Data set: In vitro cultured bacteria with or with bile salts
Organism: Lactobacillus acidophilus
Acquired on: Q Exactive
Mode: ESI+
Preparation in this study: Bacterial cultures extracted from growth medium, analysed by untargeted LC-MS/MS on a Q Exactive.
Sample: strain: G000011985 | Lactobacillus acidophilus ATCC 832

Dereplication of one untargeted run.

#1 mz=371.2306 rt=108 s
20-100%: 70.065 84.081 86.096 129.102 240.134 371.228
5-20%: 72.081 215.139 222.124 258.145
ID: Composition C17H31N4O5+; not identified further. Estimated probability 1.00.
Assigned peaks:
- 70.065: C4H8N+
- 72.081: C4H10N+
- 84.081: C5H10N+
- 86.096: C5H12N+
- 129.102: C6H13N2O+
- 215.139: C10H19N2O3+
- 222.124: C11H16N3O2+
- 240.134: C11H18N3O3+
- 258.145: C11H20N3O4+
- 371.228: C17H31N4O5+ precursor
Candidates, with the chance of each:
- Glu-Lys-Leu, CC(C)CC(NC(=O)C(CCCCN)NC(=O)C(N)CCC(=O)O)C(=O)O as [M+H-H2O]+, p=0.06
- CC(C)CC(NC(=O)C(CCCCN)NC(=O)C1CCC(=O)N1)C(=O)O as [M+H]+ (in silico), p=0.04
- Glu-Lys-Ile, CCC(C)C(NC(=O)C(CCCCN)NC(=O)C(N)CCC(=O)O)C(=O)O as [M+H-H2O]+, p=0.04
- not listed, p=0.86

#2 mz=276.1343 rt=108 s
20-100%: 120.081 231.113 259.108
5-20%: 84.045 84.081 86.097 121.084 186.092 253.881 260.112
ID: Composition C14H18N3O3+; not identified further. Likely class: Carboxylic acids and derivatives. Estimated probability 1.00.
Assigned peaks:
- 84.045: C4H6NO+
- 84.081: C5H10N+
- 86.097: C5H12N+
- 120.081: C8H10N+
- 186.092: C12H12NO+
- 231.113: C13H15N2O2+
- 259.108: C14H15N2O3+
Candidates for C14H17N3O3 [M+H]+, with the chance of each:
- Cyclo(S-Phe-S-Gln), NC(=O)CCC1NC(=O)C(Cc2ccccc2)NC1=O, p=0.30
- not listed, p=0.70

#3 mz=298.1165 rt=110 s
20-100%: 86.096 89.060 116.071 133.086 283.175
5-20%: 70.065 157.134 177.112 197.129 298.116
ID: Composition C14H17N3NaO3+; not identified further. Likely class: Carboxylic acids and derivatives. Another ion of the same compound would help confirm this. Estimated probability 0.98.
Assigned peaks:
- 70.065: C4H8N+
- 86.096: C5H12N+
- 116.071: C5H10NO2+
- 298.116: C14H17N3NaO3+ precursor

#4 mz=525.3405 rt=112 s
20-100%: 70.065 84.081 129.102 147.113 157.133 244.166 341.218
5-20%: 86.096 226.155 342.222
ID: C25H45N6O6+; most likely C25H44N6O6 as [M+H]+. No structure assigned. Likely class: Polypeptides. Estimated probability 0.97.
Assigned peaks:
- 70.065: C4H8N+
- 84.081: C5H10N+
- 86.096: C5H12N+
- 129.102: C6H13N2O+
- 147.113: C6H15N2O2+
- 157.133: C8H17N2O+
- 226.155: C11H20N3O2+
- 244.166: C11H22N3O3+
- 341.218: C16H29N4O4+
Candidates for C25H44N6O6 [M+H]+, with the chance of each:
- CCC(C)C(NC(=O)C(C)N)C(=O)N1CCCC1C(=O)N1CCCC1C(=O)NC(CCCCN)C(=O)O (in silico), p=0.15
- CC(C)CC(NC(=O)C(C)N)C(=O)N1CCCC1C(=O)N1CCCC1C(=O)NC(CCCCN)C(=O)O (in silico), p=0.09
- not listed, p=0.76

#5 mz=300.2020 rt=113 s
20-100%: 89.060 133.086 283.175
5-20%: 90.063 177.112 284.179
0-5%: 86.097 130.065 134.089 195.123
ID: Best structure, with high confidence: Hexaethylene glycol, OCCOCCOCCOCCOCCOCCO (C12H26O7, [M+NH4]+). Likely class: Organooxygen compounds. Estimated probability 0.93.
Assigned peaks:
- 89.060: C4H9O2+ from *CCOCCO
- 133.086: C6H13O3+ from *CCOCCOCCO
- 283.175: C12H27O7+
Candidates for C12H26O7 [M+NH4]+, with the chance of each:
- Hexaethylene glycol, OCCOCCOCCOCCOCCOCCO, p=0.93
- not listed, p=0.07

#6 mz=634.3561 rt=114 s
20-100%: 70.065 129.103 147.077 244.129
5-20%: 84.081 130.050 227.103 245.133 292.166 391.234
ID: C30H48N7O8+; most likely C30H47N7O8 as [M+H]+. No structure assigned. Likely class: Carboxylic acids and derivatives. Estimated probability 0.95.
Assigned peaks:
- 70.065: C4H8N+
- 84.081: C5H10N+
- 129.103: C6H13N2O+
- 130.050: C5H8NO3+
- 147.077: C5H11N2O3+
- 227.103: C10H15N2O4+
- 244.129: C10H18N3O4+
- 292.166: C15H22N3O3+
- 391.234: C20H31N4O4+
Candidates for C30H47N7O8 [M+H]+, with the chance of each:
- CC(C)C(NC(=O)C(CCCCN)NC(=O)C(N)Cc1ccc(O)cc1)C(=O)N1CCCC1C(=O)NC(CCC(N)=O)C(=O)O (in silico), p=0.21
- CC(C)C(NC(=O)C(Cc1ccc(O)cc1)NC(=O)C(N)CCCCN)C(=O)N1CCCC1C(=O)NC(CCC(N)=O)C(=O)O (in silico), p=0.04
- not listed, p=0.75

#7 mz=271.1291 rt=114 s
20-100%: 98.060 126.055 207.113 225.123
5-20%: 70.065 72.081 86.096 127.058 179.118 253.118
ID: C12H19N2O5+; most likely C12H18N2O5 as [M+H]+. No structure assigned. Likely class: Carboxylic acids and derivatives. Estimated probability 0.98.
Assigned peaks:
- 70.065: C4H8N+
- 72.081: C4H10N+
- 86.096: C5H12N+
- 98.060: C5H8NO+
- 126.055: C6H8NO2+
- 179.118: C10H15N2O+
- 207.113: C11H15N2O2+
- 225.123: C11H17N2O3+
- 253.118: C12H17N2O4+
Candidates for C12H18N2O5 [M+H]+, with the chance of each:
- CC(C)C(NC(=O)C1CCCC(C(=O)O)=N1)C(=O)O (in silico), p=0.17
- not listed, p=0.83

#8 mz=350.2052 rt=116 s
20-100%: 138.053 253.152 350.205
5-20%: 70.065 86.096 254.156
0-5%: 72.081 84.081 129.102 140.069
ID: C16H29N3NaO4+; most likely C16H29N3O4 as [M+Na]+. No structure assigned. Likely class: Carboxylic acids and derivatives. Estimated probability 0.95.
Assigned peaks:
- 70.065: C4H8N+
- 72.081: C4H10N+
- 84.081: C5H10N+
- 86.096: C5H12N+
- 129.102: C6H13N2O+
- 138.053: C5H9NNaO2+
- 140.069: C5H11NNaO2+
- 253.152: C11H22N2NaO3+
- 350.205: C16H29N3NaO4+ precursor
Candidates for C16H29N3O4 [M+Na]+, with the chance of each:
- Val-Leu-Pro, CC(C)CC(NC(=O)C(N)C(C)C)C(=O)N1CCCC1C(=O)O, p=0.22
- Val-Ile-Pro, CCC(C)C(NC(=O)C(N)C(C)C)C(=O)N1CCCC1C(=O)O, p=0.14
- not listed, p=0.64
